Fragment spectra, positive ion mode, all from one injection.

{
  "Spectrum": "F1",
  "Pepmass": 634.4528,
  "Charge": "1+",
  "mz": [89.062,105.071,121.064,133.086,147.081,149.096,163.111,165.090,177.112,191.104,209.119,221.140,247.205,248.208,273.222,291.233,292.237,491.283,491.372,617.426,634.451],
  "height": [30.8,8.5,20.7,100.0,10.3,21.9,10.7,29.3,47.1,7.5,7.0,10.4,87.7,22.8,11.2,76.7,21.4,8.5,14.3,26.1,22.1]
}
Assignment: Level 3: C33H60O10 | [M+NH4]+ | Nonoxynol-9 or isomer | CCCCCCCCCc1ccc(OCCOCCOCCOCCOCCOCCOCCOCCOCCO)cc1. Class: Phenol ethers. RT = 7.7 min.
Peak assignments: 634.451 precursor; 617.426 C33H61O10+ (NH3 lost); 491.283 C24H43O10+; 291.233 C19H31O2+; 273.222 C19H29O+; 247.205 C17H27O+; 221.140 C13H19NO2+•; 177.112 C8H17O4+; 165.090 C10H13O2+; 163.111 C11H15O+; 149.096 C10H13O+; 147.081 C10H11O+; 133.086 C6H13O3+; 121.064 C8H9O+

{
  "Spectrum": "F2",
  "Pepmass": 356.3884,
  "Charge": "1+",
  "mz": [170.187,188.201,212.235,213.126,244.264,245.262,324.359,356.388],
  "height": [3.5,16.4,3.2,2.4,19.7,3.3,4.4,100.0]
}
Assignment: Composition C23H50NO+; not identified further. Estimated probability 0.93. RT = 7.8 min.
Peak assignments: 356.388 precursor; 244.264 C15H34NO+; 188.201 C11H26NO+
Ranked candidates: decyl-dodecan-2-yl-hydroxy-methylazanium, CCCCCCCCCCC(C)[N+](C)(O)CCCCCCCCCC as [M]+: 15%; 2-ethyl-N-(2-ethylhexyl)-N-(6-methoxyhexyl)hexan-1-amine, CCCCC(CC)CN(CCCCCCOC)CC(CC)CCCC as [M+H]+: 4%; N-(3-butoxypropyl)-2-ethyl-N-(2-ethylhexyl)hexan-1-amine, CCCCOCCCN(CC(CC)CCCC)CC(CC)CCCC as [M+H]+: 4%; not listed: 77%

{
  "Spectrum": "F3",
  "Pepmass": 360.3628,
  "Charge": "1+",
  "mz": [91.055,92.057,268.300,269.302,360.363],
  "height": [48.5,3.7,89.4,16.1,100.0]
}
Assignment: Cetalkonium, CCCCCCCCCCCCCCCC[N+](C)(C)Cc1ccccc1 or a close isomer (C25H46N, [M]+). Likely class: Benzene and substituted derivatives. Estimated probability 0.97. RT = 8.2 min.
Peak assignments: 360.363 precursor; 268.300 C18H38N+ (C7H8 lost); 91.055 C7H7+
Ranked candidates for C25H46N [M]+: Cetalkonium, CCCCCCCCCCCCCCCC[N+](C)(C)Cc1ccccc1: 97%; not listed: 3%

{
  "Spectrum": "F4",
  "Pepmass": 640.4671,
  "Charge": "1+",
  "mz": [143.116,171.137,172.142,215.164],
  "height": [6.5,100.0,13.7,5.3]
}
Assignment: Ion C32H66NO11+, likely [M+NH4]+ of C32H62O11; structure open. Likely class: Fatty Acyls. Estimated probability 0.96. RT = 8.4 min.
Peak assignments: 215.164 C12H23O3+; 171.137 C10H19O2+
Ranked candidates for C32H62O11 [M+NH4]+: CCCCCCCC(=O)OCCOCCOCCOCCOCCOCCOCCOCCOC(=O)CCCCCCC: 49%; CCCCCCCC(=O)OCCOCCOCCOCCOCCOCCOCCOCCOC(=O)C(CC)CCCC: 5%; not listed: 46%

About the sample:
Source given for the study: food metagenome
MS platform: maXis
Setting: solid material, frozen
Method: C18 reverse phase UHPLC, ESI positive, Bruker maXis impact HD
Extract: ethanol-water (19:1)
Food category: food_source_plant
Material: Wheat_raw
Project: GFOP - Food - Beverage - Data set 1
